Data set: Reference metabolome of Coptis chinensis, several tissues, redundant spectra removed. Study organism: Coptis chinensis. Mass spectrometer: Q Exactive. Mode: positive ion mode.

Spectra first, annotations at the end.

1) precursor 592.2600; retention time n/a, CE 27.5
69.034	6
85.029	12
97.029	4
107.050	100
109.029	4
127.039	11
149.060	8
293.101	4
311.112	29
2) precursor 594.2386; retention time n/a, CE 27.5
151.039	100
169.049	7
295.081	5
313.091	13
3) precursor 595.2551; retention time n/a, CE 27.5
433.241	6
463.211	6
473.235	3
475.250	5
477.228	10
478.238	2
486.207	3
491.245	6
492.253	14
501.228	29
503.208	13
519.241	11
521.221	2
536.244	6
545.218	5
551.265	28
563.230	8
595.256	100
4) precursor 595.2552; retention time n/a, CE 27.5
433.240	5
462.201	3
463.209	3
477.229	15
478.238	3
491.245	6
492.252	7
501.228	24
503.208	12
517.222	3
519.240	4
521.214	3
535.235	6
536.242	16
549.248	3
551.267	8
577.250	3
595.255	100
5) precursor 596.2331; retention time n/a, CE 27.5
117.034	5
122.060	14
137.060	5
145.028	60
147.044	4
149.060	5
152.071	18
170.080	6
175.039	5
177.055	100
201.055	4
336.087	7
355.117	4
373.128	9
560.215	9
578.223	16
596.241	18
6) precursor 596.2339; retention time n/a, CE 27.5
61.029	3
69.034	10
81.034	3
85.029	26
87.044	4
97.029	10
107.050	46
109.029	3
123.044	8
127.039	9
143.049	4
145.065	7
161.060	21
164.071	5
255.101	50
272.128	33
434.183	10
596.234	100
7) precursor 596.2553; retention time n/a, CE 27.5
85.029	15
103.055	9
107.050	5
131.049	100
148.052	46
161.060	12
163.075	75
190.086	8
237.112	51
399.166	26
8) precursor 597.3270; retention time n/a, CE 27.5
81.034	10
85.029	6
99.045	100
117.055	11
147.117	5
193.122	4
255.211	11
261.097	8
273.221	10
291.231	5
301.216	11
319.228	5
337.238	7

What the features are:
1 (592.2600): Best ion formula, uncertain: C26H42NO14+.
Peaks:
  m/z 69.034 C4H5O+
  m/z 85.029 C4H5O2+
  m/z 97.029 C5H5O2+
  m/z 107.050 C7H7O+
  m/z 109.029 C6H5O2+
  m/z 127.039 C6H7O3+
  m/z 149.060 C9H9O2+
  m/z 293.101 C15H17O6+
  m/z 311.112 C15H19O7+
2 (594.2386): C25H40NO15+; most likely C25H36O15 as [M+NH4]+. No structure assigned.
Peaks:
  m/z 151.039 C8H7O3+
  m/z 169.049 C8H9O4+
  m/z 295.081 C14H15O7+
  m/z 313.091 C14H17O8+
3 (595.2551): C34H35N4O6+; most likely C34H34N4O6 as [M+H]+. No structure assigned. Class: Tetrapyrroles and derivatives.
Peaks:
  m/z 433.241 C31H31NO+•
  m/z 475.250 C31H31N4O+
  m/z 478.238 C32H32NO3+
  m/z 486.207 C33H28NO3+
  m/z 492.253 C33H34NO3+
  m/z 503.208 C31H27N4O3+ loss of C3H8O3
  m/z 545.218 C33H29N4O4+ loss of CH6O2
  m/z 551.265 C33H35N4O4+ loss of CO2
  m/z 563.230 C33H31N4O5+ loss of CH4O
  m/z 595.256 C34H35N4O6+ (precursor)
Ranked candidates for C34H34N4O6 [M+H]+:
  C=Cc1c(C)c2cc3nc(c(CC(=O)O)c4nc(cc5[nH]c(cc1[nH]2)c(C)c5CC)C(C)=C4C(=O)O)C(CCC(=O)O)=C3C (0.18)
  none of these (0.82)
4 (595.2552): C34H35N4O6+; most likely C34H34N4O6 as [M+H]+. No structure assigned. Class: Tetrapyrroles and derivatives.
Peaks:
  m/z 433.240 C29H29N4+
  m/z 462.201 C26H28N3O5+
  m/z 463.209 C26H29N3O5+•
  m/z 478.238 C32H32NO3+
  m/z 503.208 C31H27N4O3+ loss of C3H8O3
  m/z 517.222 C32H29N4O3+ loss of C2H6O3
  m/z 519.240 C32H31N4O3+ loss of C2H4O3
  m/z 535.235 C32H31N4O4+ loss of C2H4O2
  m/z 549.248 C33H33N4O4+ loss of CH2O2
  m/z 551.267 C33H35N4O4+ loss of CO2
  m/z 595.255 C34H35N4O6+ (precursor)
Ranked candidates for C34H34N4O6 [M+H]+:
  C=Cc1c(C)c2cc3nc(c(CC(=O)O)c4nc(cc5[nH]c(cc1[nH]2)c(C)c5CC)C(C)=C4C(=O)O)C(CCC(=O)O)=C3C (0.18)
  none of these (0.82)
5 (596.2331): Composition C28H38NO13+; not identified further.
Peaks:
  m/z 117.034 C8H5O+
  m/z 122.060 C7H8NO+
  m/z 137.060 C8H9O2+
  m/z 145.028 C9H5O2+
  m/z 147.044 C9H7O2+
  m/z 149.060 C9H9O2+
  m/z 152.071 C8H10NO2+
  m/z 170.080 C8H12NO3+
  m/z 175.039 C10H7O3+
  m/z 177.055 C10H9O3+
  m/z 201.055 C12H9O3+
  m/z 355.117 C20H19O6+
  m/z 373.128 C20H21O7+
  m/z 560.215 C28H34NO11+ loss of 2 H2O
  m/z 578.223 C28H36NO12+ loss of H2O
  m/z 596.241 C28H38NO13+ (precursor)
6 (596.2339): C28H38NO13+; most likely C28H37NO13 as [M+H]+. No structure assigned. Class: Isoquinolines and derivatives.
Peaks:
  m/z 61.029 C2H5O2+
  m/z 69.034 C4H5O+
  m/z 81.034 C5H5O+
  m/z 85.029 C4H5O2+
  m/z 87.044 C4H7O2+
  m/z 97.029 C5H5O2+
  m/z 107.050 C7H7O+
  m/z 109.029 C6H5O2+
  m/z 123.044 C7H7O2+
  m/z 127.039 C6H7O3+
  m/z 143.049 C10H7O+
  m/z 145.065 C10H9O+
  m/z 161.060 C10H9O2+
  m/z 164.071 C9H10NO2+
  m/z 255.101 C16H15O3+
  m/z 272.128 C16H18NO3+
  m/z 434.183 C22H28NO8+
  m/z 596.234 C28H38NO13+ (precursor)
7 (596.2553): C25H42NO15+; most likely C25H38O15 as [M+NH4]+. No structure assigned.
Peaks:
  m/z 85.029 C4H5O2+
  m/z 103.055 C8H7+
  m/z 107.050 C7H7O+
  m/z 131.049 C9H7O+
  m/z 148.052 C9H8O2+•
  m/z 161.060 C10H9O2+
  m/z 163.075 C10H11O2+
  m/z 190.086 C11H12NO2+
  m/z 237.112 C13H17O4+
  m/z 399.166 C19H27O9+
8 (597.3270): Composition C31H49O11+; not identified further.
Peaks:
  m/z 81.034 C5H5O+
  m/z 85.029 C4H5O2+
  m/z 99.045 C5H7O2+
  m/z 117.055 C5H9O3+
  m/z 147.117 C11H15+
  m/z 193.122 C12H17O2+
  m/z 255.211 C19H27+
  m/z 261.097 C11H17O7+
  m/z 273.221 C19H29O+
  m/z 291.231 C19H31O2+
  m/z 301.216 C20H29O2+
  m/z 319.228 C20H31O3+
  m/z 337.238 C20H33O4+
